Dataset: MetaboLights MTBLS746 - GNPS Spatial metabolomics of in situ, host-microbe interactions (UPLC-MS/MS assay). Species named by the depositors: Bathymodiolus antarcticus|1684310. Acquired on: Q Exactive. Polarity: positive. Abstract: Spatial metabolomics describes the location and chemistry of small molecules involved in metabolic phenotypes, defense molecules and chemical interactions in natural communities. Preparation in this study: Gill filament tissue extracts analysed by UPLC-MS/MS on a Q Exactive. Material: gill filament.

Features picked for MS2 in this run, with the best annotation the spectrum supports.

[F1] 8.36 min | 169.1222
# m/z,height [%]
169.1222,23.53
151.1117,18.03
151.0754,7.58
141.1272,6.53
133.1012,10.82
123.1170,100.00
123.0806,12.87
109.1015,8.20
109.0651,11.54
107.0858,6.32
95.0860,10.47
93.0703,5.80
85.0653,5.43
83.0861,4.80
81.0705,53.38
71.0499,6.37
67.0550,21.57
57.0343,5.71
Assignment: Composition C10H17O2+; not identified further.
Annotated peaks: 57.0343: C3H5O+; 67.0550: C5H7+; 71.0499: C4H7O+ (C6H10O lost); 81.0705: C6H9+ (C4H8O2 lost); 83.0861: C6H11+ (C4H6O2 lost); 85.0653: C5H9O+ (C5H8O lost); 93.0703: C7H9+ (C3H8O2 lost); 95.0860: C7H11+ (C3H6O2 lost); 107.0858: C8H11+ (C2H6O2 lost); 109.0651: C7H9O+ (C3H8O lost); 109.1015: C8H13+ (C2H4O2 lost); 123.0806: C8H11O+ (C2H6O lost); 123.1170: C9H15+ (CH2O2 lost); 133.1012: C10H13+ (2 H2O lost); 141.1272: C9H17O+ (CO lost); 151.1117: C10H15O+ (H2O lost); 169.1222: precursor

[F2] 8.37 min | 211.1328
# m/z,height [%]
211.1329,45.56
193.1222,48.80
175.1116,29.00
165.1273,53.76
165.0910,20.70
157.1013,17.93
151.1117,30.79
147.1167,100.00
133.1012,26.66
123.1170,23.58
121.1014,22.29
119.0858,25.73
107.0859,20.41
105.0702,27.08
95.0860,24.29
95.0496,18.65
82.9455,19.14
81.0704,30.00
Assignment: Composition C12H19O3+; not identified further.
Annotated peaks: 81.0704: C6H9+; 95.0496: C6H7O+; 95.0860: C7H11+; 105.0702: C8H9+; 107.0859: C8H11+; 119.0858: C9H11+ (C3H8O3 lost); 123.1170: C9H15+ (C3H4O3 lost); 133.1012: C10H13+ (C2H6O3 lost); 147.1167: C11H15+ (CH2O2 + H2O lost); 151.1117: C10H15O+ (C2H4O2 lost); 157.1013: C12H13+ (3 H2O lost); 165.0910: C10H13O2+ (C2H6O lost); 165.1273: C11H17O+ (CH2O2 lost); 175.1116: C12H15O+ (2 H2O lost); 193.1222: C12H17O2+ (H2O lost); 211.1329: precursor

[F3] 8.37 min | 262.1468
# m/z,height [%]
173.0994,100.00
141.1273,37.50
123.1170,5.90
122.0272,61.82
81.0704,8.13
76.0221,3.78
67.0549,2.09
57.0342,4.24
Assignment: Likely formula C12H23NO3S ([M+H]+, ion C12H24NO3S+). Likely class: Carboxylic acids and derivatives.
Annotated peaks: 57.0342: C3H5O+; 81.0704: C6H9+; 122.0272: C3H8NO2S+; 123.1170: C9H15+; 141.1273: C9H17O+; 173.0994: C9H17OS+ (C3H7NO2 lost)
